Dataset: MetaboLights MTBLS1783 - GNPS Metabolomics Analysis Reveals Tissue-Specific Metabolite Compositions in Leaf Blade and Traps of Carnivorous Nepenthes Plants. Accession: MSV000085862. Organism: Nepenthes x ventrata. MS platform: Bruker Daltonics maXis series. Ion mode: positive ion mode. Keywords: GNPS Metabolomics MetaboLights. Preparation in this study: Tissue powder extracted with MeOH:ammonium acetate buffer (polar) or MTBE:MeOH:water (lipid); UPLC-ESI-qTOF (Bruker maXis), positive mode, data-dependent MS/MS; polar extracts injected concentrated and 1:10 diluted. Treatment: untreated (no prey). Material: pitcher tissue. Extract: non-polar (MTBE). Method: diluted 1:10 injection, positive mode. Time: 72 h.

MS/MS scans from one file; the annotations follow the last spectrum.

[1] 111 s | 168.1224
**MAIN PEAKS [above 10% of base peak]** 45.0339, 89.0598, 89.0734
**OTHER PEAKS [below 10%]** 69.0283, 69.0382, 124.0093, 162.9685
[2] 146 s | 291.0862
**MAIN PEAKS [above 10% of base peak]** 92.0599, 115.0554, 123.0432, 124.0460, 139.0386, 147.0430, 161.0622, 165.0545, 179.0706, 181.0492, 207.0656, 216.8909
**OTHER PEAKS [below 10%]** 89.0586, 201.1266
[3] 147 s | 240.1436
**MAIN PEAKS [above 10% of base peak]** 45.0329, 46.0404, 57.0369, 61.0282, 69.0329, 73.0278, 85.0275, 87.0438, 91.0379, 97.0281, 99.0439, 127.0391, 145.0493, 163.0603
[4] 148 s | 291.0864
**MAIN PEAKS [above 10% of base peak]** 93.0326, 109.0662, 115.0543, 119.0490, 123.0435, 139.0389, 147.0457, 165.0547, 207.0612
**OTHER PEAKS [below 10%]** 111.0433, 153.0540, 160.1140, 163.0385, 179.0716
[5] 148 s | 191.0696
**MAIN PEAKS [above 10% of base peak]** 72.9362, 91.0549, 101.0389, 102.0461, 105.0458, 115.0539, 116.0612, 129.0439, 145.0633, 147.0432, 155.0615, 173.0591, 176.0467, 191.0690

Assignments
1 (168.1224): Ion formula C6H18NO4+; adduct and structure open. Another ion of the same compound would help confirm this. Confidence 0.98.
Peaks: 45.0339: C2H5O+; 89.0598: C4H9O2+ loss of C2H9NO2
2 (291.0862): Level 3: C15H14O6 | [M+H]+ | epicatechin or isomer | Oc1cc(O)c2c(c1)OC(c1ccc(O)c(O)c1)C(O)C2 The isomer 3`,4,4`,5,7-Pentahydroxyflavan (Oc1cc(O)c2c(c1)OC(c1ccc(O)c(O)c1)CC2O) fits about as well. Compound class: Phenylpropanoids and polyketides > Flavonoids.
Peaks: 123.0432: C7H7O2+; 139.0386: C7H7O3+; 147.0430: C9H7O2+; 165.0545: C9H9O3+; 179.0706: C10H11O3+; 181.0492: C9H9O4+; 207.0656: C11H11O4+ loss of C4H4O2
3 (240.1436): C9H22NO6+; most likely C9H18O6 as [M+NH4]+. No structure assigned. Class: Organooxygen compounds. Confidence 0.95.
Peaks: 45.0329: C2H5O+; 61.0282: C2H5O2+; 69.0329: C4H5O+; 73.0278: C3H5O2+; 85.0275: C4H5O2+; 87.0438: C4H7O2+; 91.0379: C3H7O3+; 97.0281: C5H5O2+; 99.0439: C5H7O2+; 127.0391: C6H7O3+; 145.0493: C6H9O4+ loss of C3H13NO2; 163.0603: C6H11O5+ loss of C3H11NO
Ranked candidates for C9H18O6 [M+NH4]+: 2-(hydroxymethyl)-6-propan-2-yloxyoxane-3,4,5-triol, CC(C)OC1OC(CO)C(O)C(O)C1O (0.33); 2-(hydroxymethyl)-6-propoxyoxane-3,4,5-triol, CCCOC1OC(CO)C(O)C(O)C1O (0.22); none of these (0.45)
4 (291.0864): Tentative: epicatechin (C15H14O6, [M+H]+), Oc1cc(O)c2c(c1)OC(c1ccc(O)c(O)c1)C(O)C2, or a close isomer. Ambiguous: 3`,4,4`,5,7-Pentahydroxyflavan (Oc1cc(O)c2c(c1)OC(c1ccc(O)c(O)c1)CC2O) fits too. Belongs to Flavonoids.
Peaks: 111.0433: C6H7O2+; 115.0543: C9H7+; 119.0490: C8H7O+; 123.0435: C7H7O2+; 139.0389: C7H7O3+; 153.0540: C8H9O3+; 163.0385: C9H7O3+; 165.0547: C9H9O3+
5 (191.0696): Ion formula C11H11O3+; adduct and structure open. Confidence 1.00.
Peaks: 91.0549: C7H7+; 101.0389: C8H5+ loss of C3H6O3; 102.0461: C8H6+•; 115.0539: C9H7+ loss of C2H4O3; 116.0612: C9H8+•; 145.0633: C10H9O+ loss of CH2O2; 147.0432: C9H7O2+ loss of C2H4O; 173.0591: C11H9O2+ loss of H2O; 176.0467: C10H8O3+•; 191.0690: precursor
